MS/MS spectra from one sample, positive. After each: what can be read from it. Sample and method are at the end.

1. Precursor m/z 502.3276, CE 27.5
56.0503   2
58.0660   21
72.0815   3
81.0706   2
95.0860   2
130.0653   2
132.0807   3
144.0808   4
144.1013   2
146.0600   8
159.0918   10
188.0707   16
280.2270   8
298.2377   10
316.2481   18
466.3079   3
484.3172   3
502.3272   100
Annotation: Likely formula C28H43N3O5 ([M+H]+, ion C28H44N3O5+). Class: Carboxylic acids and derivatives.
Fragment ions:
56.0503: C3H6N+
58.0660: C3H8N+
72.0815: C4H10N+
81.0706: C6H9+
95.0860: C7H11+
130.0653: C9H8N+
132.0807: C9H10N+
144.0808: C10H10N+
144.1013: C7H14NO2+
146.0600: C9H8NO+
159.0918: C10H11N2+
188.0707: C11H10NO2+
280.2270: C17H30NO2+
298.2377: C17H32NO3+
316.2481: C17H34NO4+ (loss of C11H10N2O)
466.3079: C28H40N3O3+ (loss of 2 H2O)
484.3172: C28H42N3O4+ (loss of H2O)
502.3272: precursor

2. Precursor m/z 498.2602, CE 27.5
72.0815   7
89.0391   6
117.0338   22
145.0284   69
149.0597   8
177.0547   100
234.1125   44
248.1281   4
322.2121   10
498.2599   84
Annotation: Level 3: C27H35N3O6 | [M+H]+ | Di-feruloyl-spermidine or isomer | COc1cc(C=CC(=O)NCCCCNCCCNC(=O)C=Cc2ccc(O)c(OC)c2)ccc1O. Compound class: Benzenoids / Phenols.
Fragment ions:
145.0284: C9H5O2+
177.0547: C10H9O3+
234.1125: C13H16NO3+
322.2121: C17H28N3O3+ (loss of C10H8O3)
498.2599: precursor

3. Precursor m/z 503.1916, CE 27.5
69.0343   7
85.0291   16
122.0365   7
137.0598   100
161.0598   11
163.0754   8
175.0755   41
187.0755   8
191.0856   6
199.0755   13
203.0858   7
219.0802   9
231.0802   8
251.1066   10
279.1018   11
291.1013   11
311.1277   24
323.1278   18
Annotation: Composition C26H31O10+; not identified further.
Fragment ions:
69.0343: C4H5O+
85.0291: C4H5O2+
137.0598: C8H9O2+
161.0598: C10H9O2+
163.0754: C10H11O2+
175.0755: C11H11O2+
187.0755: C12H11O2+
191.0856: C15H11+
199.0755: C13H11O2+
203.0858: C16H11+
219.0802: C16H11O+
231.0802: C17H11O+
251.1066: C17H15O2+
279.1018: C18H15O3+
291.1013: C19H15O3+
311.1277: C19H19O4+ (loss of C7H12O6)
323.1278: C20H19O4+ (loss of C6H12O6)

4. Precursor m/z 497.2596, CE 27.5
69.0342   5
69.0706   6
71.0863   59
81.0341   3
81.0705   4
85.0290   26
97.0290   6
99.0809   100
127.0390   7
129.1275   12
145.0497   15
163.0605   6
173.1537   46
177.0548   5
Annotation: Composition C22H41O12+; not identified further.
Fragment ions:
69.0342: C4H5O+
69.0706: C5H9+
71.0863: C5H11+
85.0290: C4H5O2+
97.0290: C5H5O2+
99.0809: C6H11O+
127.0390: C6H7O3+
129.1275: C8H17O+
145.0497: C6H9O4+
163.0605: C6H11O5+
173.1537: C10H21O2+
177.0548: C10H9O3+

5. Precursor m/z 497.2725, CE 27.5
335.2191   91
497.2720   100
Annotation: Likely formula C24H42O9 ([M+Na]+, ion C24H42NaO9+).
Fragment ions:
335.2191: C18H32NaO4+ (loss of C6H10O5)
497.2720: precursor

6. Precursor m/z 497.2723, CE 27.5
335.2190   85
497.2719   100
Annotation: Likely formula C24H42O9 ([M+Na]+, ion C24H42NaO9+). Class: Fatty Acyls.
Fragment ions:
335.2190: C18H32NaO4+ (loss of C6H10O5)
497.2719: precursor

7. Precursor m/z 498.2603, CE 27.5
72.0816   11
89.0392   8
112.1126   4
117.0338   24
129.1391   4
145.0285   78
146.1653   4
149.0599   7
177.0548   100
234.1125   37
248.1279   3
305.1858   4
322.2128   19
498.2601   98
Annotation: [M+H]+ of C27H35N3O6. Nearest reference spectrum Di-feruloyl-spermidine, COc1cc(C=CC(=O)NCCCCNCCCNC(=O)C=Cc2ccc(O)c(OC)c2)ccc1O; the fit is partial, so an isomer is as likely. Belongs to Benzenoids / Phenols.
Fragment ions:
145.0285: C9H5O2+
146.1653: C7H20N3+
177.0548: C10H9O3+
234.1125: C13H16NO3+
305.1858: C17H25N2O3+ (loss of C10H11NO3)
322.2128: C17H28N3O3+ (loss of C10H8O3)
498.2601: precursor

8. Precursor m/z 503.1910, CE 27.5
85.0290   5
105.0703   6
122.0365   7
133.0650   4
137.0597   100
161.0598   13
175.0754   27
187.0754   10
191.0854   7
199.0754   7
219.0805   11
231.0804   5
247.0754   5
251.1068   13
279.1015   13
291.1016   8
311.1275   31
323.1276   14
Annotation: Composition C26H31O10+; not identified further.
Fragment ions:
85.0290: C4H5O2+
105.0703: C8H9+
133.0650: C9H9O+
137.0597: C8H9O2+
161.0598: C10H9O2+
175.0754: C11H11O2+
187.0754: C12H11O2+
191.0854: C15H11+
199.0754: C13H11O2+
219.0805: C16H11O+
231.0804: C17H11O+
247.0754: C17H11O2+
251.1068: C17H15O2+
279.1015: C18H15O3+
291.1016: C19H15O3+
311.1275: C19H19O4+ (loss of C7H12O6)
323.1276: C20H19O4+ (loss of C6H12O6)

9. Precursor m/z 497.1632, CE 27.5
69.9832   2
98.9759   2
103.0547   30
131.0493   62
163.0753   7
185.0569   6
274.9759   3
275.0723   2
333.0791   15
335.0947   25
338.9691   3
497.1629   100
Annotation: Likely formula C21H30O12 ([M+Na]+, ion C21H30NaO12+). Class: Fatty Acyls.
Structure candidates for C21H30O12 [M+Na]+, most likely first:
COc1cc(C=CCOC2OC(COC3OCC(O)(CO)C3O)C(O)C(O)C2O)ccc1O: 0.14
other: 0.86
Fragment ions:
103.0547: C8H7+
131.0493: C9H7O+
163.0753: C10H11O2+
185.0569: C10H10NaO2+
333.0791: C11H18NaO10+ (loss of C10H12O2)
335.0947: C11H20NaO10+ (loss of C10H10O2)
497.1629: precursor

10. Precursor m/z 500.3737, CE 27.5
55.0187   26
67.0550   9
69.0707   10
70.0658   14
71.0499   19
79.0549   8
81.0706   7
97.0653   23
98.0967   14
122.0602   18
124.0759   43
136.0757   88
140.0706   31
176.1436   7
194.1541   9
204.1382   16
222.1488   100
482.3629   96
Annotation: Composition C31H50NO4+; not identified further.
Fragment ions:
55.0187: C3H3O+
67.0550: C5H7+
69.0707: C5H9+
70.0658: C4H8N+
71.0499: C4H7O+
79.0549: C6H7+
81.0706: C6H9+
97.0653: C6H9O+
98.0967: C6H12N+
122.0602: C7H8NO+
124.0759: C7H10NO+
136.0757: C8H10NO+
140.0706: C7H10NO2+
176.1436: C12H18N+
194.1541: C12H20NO+
204.1382: C13H18NO+
222.1488: C13H20NO2+
482.3629: C31H48NO3+ (loss of H2O)

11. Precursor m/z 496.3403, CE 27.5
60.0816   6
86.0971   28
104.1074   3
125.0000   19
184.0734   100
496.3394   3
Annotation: LPC 16:0, C24H50NO7P, [M+H]+; lysophosphatidylcholine by its class-specific fragments. The spectrum gives chain length, not branching or attachment site.
Fragment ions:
60.0816: C3H10N+
86.0971: C5H12N+
125.0000: C2H6O4P+
184.0734: C5H15NO4P+
496.3394: precursor

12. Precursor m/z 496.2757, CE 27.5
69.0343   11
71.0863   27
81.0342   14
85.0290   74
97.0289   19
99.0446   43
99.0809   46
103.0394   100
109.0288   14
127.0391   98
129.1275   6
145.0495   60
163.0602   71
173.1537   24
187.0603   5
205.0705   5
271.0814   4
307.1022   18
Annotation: Likely formula C22H38O11 ([M+NH4]+, ion C22H42NO11+).
Fragment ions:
69.0343: C4H5O+
71.0863: C5H11+
81.0342: C5H5O+
85.0290: C4H5O2+
97.0289: C5H5O2+
99.0446: C5H7O2+
99.0809: C6H11O+
103.0394: C4H7O3+
109.0288: C6H5O2+
127.0391: C6H7O3+
129.1275: C8H17O+
145.0495: C6H9O4+
163.0602: C6H11O5+
173.1537: C10H21O2+
187.0603: C8H11O5+
205.0705: C8H13O6+
271.0814: C12H15O7+
307.1022: C12H19O9+ (loss of C10H23NO2)

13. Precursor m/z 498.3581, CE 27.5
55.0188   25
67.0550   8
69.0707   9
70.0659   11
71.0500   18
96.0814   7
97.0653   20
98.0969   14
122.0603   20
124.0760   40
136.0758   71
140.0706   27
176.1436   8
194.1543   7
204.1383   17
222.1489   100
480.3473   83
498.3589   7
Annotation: Composition C31H48NO4+; not identified further.
Fragment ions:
55.0188: C3H3O+
67.0550: C5H7+
69.0707: C5H9+
70.0659: C4H8N+
71.0500: C4H7O+
96.0814: C6H10N+
97.0653: C6H9O+
98.0969: C6H12N+
122.0603: C7H8NO+
124.0760: C7H10NO+
136.0758: C8H10NO+
140.0706: C7H10NO2+
176.1436: C12H18N+
194.1543: C12H20NO+
204.1383: C13H18NO+
222.1489: C13H20NO2+
480.3473: C31H46NO3+ (loss of H2O)
498.3589: precursor

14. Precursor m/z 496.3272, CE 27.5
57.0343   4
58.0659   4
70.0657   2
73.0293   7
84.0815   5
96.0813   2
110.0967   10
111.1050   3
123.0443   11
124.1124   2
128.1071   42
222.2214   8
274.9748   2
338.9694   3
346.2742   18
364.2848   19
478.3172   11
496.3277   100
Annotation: Likely formula C27H45NO7 ([M+H]+, ion C27H46NO7+).
Fragment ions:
57.0343: C3H5O+
58.0659: C3H8N+
70.0657: C4H8N+
73.0293: C3H5O2+
84.0815: C5H10N+
96.0813: C6H10N+
110.0967: C7H12N+
123.0443: C7H7O2+
124.1124: C8H14N+
128.1071: C7H14NO+
222.2214: C15H28N+
346.2742: C22H36NO2+ (loss of C5H10O5)
364.2848: C22H38NO3+ (loss of C5H8O4)
478.3172: C27H44NO6+ (loss of H2O)
496.3277: precursor

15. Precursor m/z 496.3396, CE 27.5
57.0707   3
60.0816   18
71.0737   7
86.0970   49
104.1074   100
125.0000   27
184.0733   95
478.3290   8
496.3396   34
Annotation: LPC 16:0, C24H50NO7P, [M+H]+; lysophosphatidylcholine by its class-specific fragments.
Fragment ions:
60.0816: C3H10N+
86.0970: C5H12N+
104.1074: C5H14NO+
125.0000: C2H6O4P+
184.0733: C5H15NO4P+
478.3290: C24H49NO6P+ (loss of H2O)
496.3396: precursor

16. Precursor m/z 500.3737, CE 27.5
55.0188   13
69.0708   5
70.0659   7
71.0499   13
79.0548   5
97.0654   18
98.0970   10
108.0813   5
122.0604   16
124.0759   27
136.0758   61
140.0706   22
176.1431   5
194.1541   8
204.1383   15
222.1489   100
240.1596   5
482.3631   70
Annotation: Composition C31H50NO4+; not identified further.
Fragment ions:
55.0188: C3H3O+
69.0708: C5H9+
70.0659: C4H8N+
71.0499: C4H7O+
79.0548: C6H7+
97.0654: C6H9O+
98.0970: C6H12N+
108.0813: C7H10N+
122.0604: C7H8NO+
124.0759: C7H10NO+
136.0758: C8H10NO+
140.0706: C7H10NO2+
176.1431: C12H18N+
194.1541: C12H20NO+
204.1383: C13H18NO+
222.1489: C13H20NO2+
240.1596: C13H22NO3+
482.3631: C31H48NO3+ (loss of H2O)

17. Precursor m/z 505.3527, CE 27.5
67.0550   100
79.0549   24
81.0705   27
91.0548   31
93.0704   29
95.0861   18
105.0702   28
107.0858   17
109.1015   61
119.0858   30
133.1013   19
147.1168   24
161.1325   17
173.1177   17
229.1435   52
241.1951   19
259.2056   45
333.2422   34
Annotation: Composition C30H49O6+; not identified further.
Fragment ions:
67.0550: C5H7+
79.0549: C6H7+
81.0705: C6H9+
91.0548: C7H7+
93.0704: C7H9+
95.0861: C7H11+
105.0702: C8H9+
107.0858: C8H11+
109.1015: C8H13+
119.0858: C9H11+
133.1013: C10H13+
147.1168: C11H15+
161.1325: C12H17+
173.1177: C9H17O3+
229.1435: C12H21O4+
241.1951: C18H25+
259.2056: C18H27O+
333.2422: C21H33O3+ (loss of C9H16O3)

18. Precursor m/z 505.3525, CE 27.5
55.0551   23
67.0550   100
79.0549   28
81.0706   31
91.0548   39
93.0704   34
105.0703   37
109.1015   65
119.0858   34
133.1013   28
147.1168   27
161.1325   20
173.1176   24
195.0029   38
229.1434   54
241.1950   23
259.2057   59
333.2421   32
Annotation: Composition C30H49O6+; not identified further.
Fragment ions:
55.0551: C4H7+
67.0550: C5H7+
79.0549: C6H7+
81.0706: C6H9+
91.0548: C7H7+
93.0704: C7H9+
105.0703: C8H9+
109.1015: C8H13+
119.0858: C9H11+
133.1013: C10H13+
147.1168: C11H15+
161.1325: C12H17+
173.1176: C9H17O3+
229.1434: C12H21O4+
241.1950: C18H25+
259.2057: C18H27O+
333.2421: C21H33O3+ (loss of C9H16O3)

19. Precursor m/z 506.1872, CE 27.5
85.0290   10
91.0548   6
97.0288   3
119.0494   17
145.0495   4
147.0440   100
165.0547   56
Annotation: Likely formula C21H28O13 ([M+NH4]+, ion C21H32NO13+). Class: Cinnamic acids and derivatives.
Structure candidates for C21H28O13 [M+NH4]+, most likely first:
O=C(C=Cc1ccc(OC2OC(CO)C(O)C(O)C2O)cc1)OC1OC(CO)C(O)C(O)C1O (in silico): 0.20
other: 0.80
Fragment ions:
85.0290: C4H5O2+
91.0548: C7H7+
119.0494: C8H7O+
145.0495: C6H9O4+
147.0440: C9H7O2+
165.0547: C9H9O3+

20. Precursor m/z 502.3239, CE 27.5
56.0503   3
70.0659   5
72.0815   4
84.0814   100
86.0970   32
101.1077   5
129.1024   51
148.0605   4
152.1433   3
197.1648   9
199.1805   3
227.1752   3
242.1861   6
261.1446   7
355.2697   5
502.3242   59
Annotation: Likely formula C23H43N5O7 ([M+H]+, ion C23H44N5O7+).
Fragment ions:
70.0659: C4H8N+
84.0814: C5H10N+
86.0970: C5H12N+
101.1077: C5H13N2+
129.1024: C6H13N2O+
148.0605: C5H10NO4+
197.1648: C11H21N2O+
242.1861: C12H24N3O2+
261.1446: C11H21N2O5+
355.2697: C18H35N4O3+ (loss of C5H9NO4)
502.3242: precursor

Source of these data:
Species named by the depositors: Pinellia ternata
Instrument: Q Exactive
Project: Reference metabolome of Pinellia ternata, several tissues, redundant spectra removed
